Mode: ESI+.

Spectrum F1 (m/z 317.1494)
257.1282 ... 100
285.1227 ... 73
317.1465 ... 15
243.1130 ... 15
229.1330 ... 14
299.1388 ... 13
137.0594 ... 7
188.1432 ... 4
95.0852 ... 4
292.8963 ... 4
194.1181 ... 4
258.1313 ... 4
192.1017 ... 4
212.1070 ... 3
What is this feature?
Ion C17H21N2O4+, likely [M+H]+ of C17H20N2O4; structure open. Elutes at 249 s.
Fragment ions: m/z 137.0594 C8H9O2+ (C9H12N2O2 lost) | m/z 188.1432 C13H18N+ (C4H3NO4 lost) | m/z 229.1330 C14H17N2O+ (C3H4O3 lost) | m/z 243.1130 C14H15N2O2+ (C3H6O2 lost) | m/z 257.1282 C15H17N2O2+ (C2H4O2 lost) | m/z 285.1227 C16H17N2O3+ (CH4O lost) | m/z 299.1388 C17H19N2O3+ (H2O lost) | m/z 317.1465 precursor

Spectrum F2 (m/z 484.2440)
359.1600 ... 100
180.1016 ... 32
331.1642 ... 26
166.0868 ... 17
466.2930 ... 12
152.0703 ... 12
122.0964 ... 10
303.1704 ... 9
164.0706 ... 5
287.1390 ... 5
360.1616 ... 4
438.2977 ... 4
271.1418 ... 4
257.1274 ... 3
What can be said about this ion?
Ion C26H34N3O6+, likely [M+H]+ of C26H33N3O6; structure open. Likely class: Tetrapyrroles and derivatives. Elutes at 250 s.
Fragment ions: m/z 122.0964 C8H12N+ | m/z 152.0703 C8H10NO2+ | m/z 164.0706 C9H10NO2+ | m/z 166.0868 C9H12NO2+ | m/z 180.1016 C10H14NO2+ | m/z 287.1390 C16H19N2O3+ (C10H15NO3 lost) | m/z 303.1704 C17H23N2O3+ (C9H11NO3 lost) | m/z 331.1642 C18H23N2O4+ (C8H11NO2 lost) | m/z 359.1600 C19H23N2O5+ (C7H11NO lost)

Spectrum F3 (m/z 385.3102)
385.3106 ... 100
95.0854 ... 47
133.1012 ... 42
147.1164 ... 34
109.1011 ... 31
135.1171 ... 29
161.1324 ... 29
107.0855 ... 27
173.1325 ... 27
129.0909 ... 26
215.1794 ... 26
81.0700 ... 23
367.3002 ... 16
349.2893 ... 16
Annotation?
Ion formula C26H41O2+; adduct and structure open. Likely class: Steroids and steroid derivatives. Elutes at 251 s.
Fragment ions: m/z 81.0700 C6H9+ | m/z 95.0854 C7H11+ | m/z 107.0855 C8H11+ | m/z 109.1011 C8H13+ | m/z 129.0909 C7H13O2+ | m/z 133.1012 C10H13+ | m/z 135.1171 C10H15+ | m/z 147.1164 C11H15+ | m/z 161.1324 C12H17+ | m/z 173.1325 C13H17+ | m/z 215.1794 C16H23+ (C10H18O2 lost) | m/z 349.2893 C26H37+ (2 H2O lost) | m/z 367.3002 C26H39O+ (H2O lost) | m/z 385.3106 precursor

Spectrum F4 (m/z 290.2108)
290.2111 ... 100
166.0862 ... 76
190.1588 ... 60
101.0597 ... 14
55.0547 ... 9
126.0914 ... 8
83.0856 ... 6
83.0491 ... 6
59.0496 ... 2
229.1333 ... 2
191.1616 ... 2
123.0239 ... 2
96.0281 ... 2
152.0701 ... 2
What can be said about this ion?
Tentative composition C18H28NO2+. Elutes at 251 s.
Fragment ions: m/z 55.0547 C4H7+ | m/z 83.0491 C5H7O+ | m/z 83.0856 C6H11+ | m/z 101.0597 C5H9O2+ (C13H19N lost) | m/z 126.0914 C7H12NO+ (C11H16O lost) | m/z 166.0862 C9H12NO2+ (C9H16 lost) | m/z 190.1588 C13H20N+ (C5H8O2 lost) | m/z 290.2111 precursor

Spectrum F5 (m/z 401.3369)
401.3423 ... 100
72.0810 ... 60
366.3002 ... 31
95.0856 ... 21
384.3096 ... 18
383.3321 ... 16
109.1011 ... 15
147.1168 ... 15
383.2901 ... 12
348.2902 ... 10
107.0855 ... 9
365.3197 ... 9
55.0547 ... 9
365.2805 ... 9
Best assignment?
Unassigned. Elutes at 252 s.

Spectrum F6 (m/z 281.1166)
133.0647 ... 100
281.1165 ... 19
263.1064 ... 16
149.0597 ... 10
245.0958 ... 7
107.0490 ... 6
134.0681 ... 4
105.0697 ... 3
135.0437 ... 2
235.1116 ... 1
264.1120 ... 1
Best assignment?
Ion formula C18H17O3+; adduct and structure open. Likely class: Furanoid lignans. Elutes at 255 s.
Possible structures for C18H18O4 [M+H-H2O]+ (probability): Enterolactone, O=C1OCC(Cc2cccc(O)c2)C1Cc1cccc(O)c1 0.30 | other 0.70
Fragment ions: m/z 107.0490 C7H7O+ (C11H10O2 lost) | m/z 133.0647 C9H9O+ (C9H8O2 lost) | m/z 149.0597 C9H9O2+ (C9H8O lost) | m/z 245.0958 C18H13O+ (2 H2O lost) | m/z 263.1064 C18H15O2+ (H2O lost) | m/z 281.1165 precursor

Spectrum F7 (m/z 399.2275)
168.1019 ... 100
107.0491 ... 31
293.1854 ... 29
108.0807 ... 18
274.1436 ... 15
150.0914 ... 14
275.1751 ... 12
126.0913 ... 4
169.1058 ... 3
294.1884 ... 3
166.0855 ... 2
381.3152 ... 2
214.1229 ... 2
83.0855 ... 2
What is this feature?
Ion C23H31N2O4+, likely [M+H]+ of C23H30N2O4; structure open. Elutes at 256 s.
Fragment ions: m/z 107.0491 C7H7O+ | m/z 108.0807 C7H10N+ | m/z 150.0914 C9H12NO+ | m/z 168.1019 C9H14NO2+ | m/z 274.1436 C16H20NO3+ (C7H11NO lost) | m/z 275.1751 C16H23N2O2+ (C7H8O2 lost) | m/z 293.1854 C16H25N2O3+ (C7H6O lost)

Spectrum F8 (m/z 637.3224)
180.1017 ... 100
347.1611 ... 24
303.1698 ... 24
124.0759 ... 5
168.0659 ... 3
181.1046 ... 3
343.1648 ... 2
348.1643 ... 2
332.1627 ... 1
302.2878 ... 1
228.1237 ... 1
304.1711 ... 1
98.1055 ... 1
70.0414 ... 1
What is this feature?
No confident match or formula. Elutes at 257 s.

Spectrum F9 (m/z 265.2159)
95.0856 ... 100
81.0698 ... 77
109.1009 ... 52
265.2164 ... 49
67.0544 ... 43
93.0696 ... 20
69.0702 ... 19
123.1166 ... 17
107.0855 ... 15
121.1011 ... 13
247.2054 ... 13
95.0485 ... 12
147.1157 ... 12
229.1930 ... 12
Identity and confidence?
Ion formula C17H29O2+; adduct and structure open. Likely class: Fatty Acyls. Elutes at 257 s.
Fragment ions: m/z 67.0544 C5H7+ (C12H22O2 lost) | m/z 69.0702 C5H9+ (C12H20O2 lost) | m/z 81.0698 C6H9+ (C11H20O2 lost) | m/z 93.0696 C7H9+ (C10H20O2 lost) | m/z 95.0485 C6H7O+ (C11H22O lost) | m/z 95.0856 C7H11+ (C10H18O2 lost) | m/z 107.0855 C8H11+ (C9H18O2 lost) | m/z 109.1009 C8H13+ (C9H16O2 lost) | m/z 121.1011 C9H13+ (C8H16O2 lost) | m/z 123.1166 C9H15+ (C8H14O2 lost) | m/z 247.2054 C17H27O+ (H2O lost) | m/z 265.2164 precursor

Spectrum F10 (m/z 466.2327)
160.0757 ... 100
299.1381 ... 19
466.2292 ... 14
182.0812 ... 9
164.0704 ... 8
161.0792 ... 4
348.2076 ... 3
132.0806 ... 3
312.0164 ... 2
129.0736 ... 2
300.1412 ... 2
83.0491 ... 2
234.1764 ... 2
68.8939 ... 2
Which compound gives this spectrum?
Ion formula C26H32N3O5+; adduct and structure open. Elutes at 258 s.
Fragment ions: m/z 160.0757 C10H10NO+ | m/z 164.0704 C9H10NO2+ | m/z 182.0812 C9H12NO3+ | m/z 299.1381 C17H19N2O3+ (C9H13NO2 lost) | m/z 466.2292 precursor

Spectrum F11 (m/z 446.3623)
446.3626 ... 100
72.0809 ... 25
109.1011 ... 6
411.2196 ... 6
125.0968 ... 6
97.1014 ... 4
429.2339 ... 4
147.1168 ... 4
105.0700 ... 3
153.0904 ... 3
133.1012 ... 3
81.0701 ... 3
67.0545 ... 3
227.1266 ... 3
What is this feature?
Ion formula C28H48NO3+; adduct and structure open. Elutes at 261 s.
Fragment ions: m/z 67.0545 C5H7+ | m/z 72.0809 C4H10N+ | m/z 81.0701 C6H9+ | m/z 97.1014 C7H13+ | m/z 105.0700 C8H9+ | m/z 109.1011 C8H13+ | m/z 125.0968 C8H13O+ | m/z 133.1012 C10H13+ | m/z 147.1168 C11H15+ | m/z 153.0904 C9H13O2+ | m/z 446.3626 precursor

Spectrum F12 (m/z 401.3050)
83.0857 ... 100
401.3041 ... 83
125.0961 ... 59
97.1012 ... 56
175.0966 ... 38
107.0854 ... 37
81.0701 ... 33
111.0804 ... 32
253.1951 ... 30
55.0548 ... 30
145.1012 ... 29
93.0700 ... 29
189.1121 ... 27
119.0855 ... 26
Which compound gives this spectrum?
Tentative composition C26H41O3+. Elutes at 263 s.
Fragment ions: m/z 55.0548 C4H7+ | m/z 81.0701 C6H9+ | m/z 83.0857 C6H11+ | m/z 93.0700 C7H9+ | m/z 97.1012 C7H13+ | m/z 107.0854 C8H11+ | m/z 111.0804 C7H11O+ | m/z 119.0855 C9H11+ | m/z 125.0961 C8H13O+ | m/z 145.1012 C11H13+ | m/z 253.1951 C19H25+ (C7H16O3 lost) | m/z 401.3041 precursor

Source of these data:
Source: Homo sapiens
Acquired on: Q Exactive
Run details: material: stool; extract: ethanol-water (9:1); time: visit 1; treatment: sleep restriction/sleep loss; method: C18 reverse phase, positive mode, Q Exactive
Dataset: ONR Primary - Stool
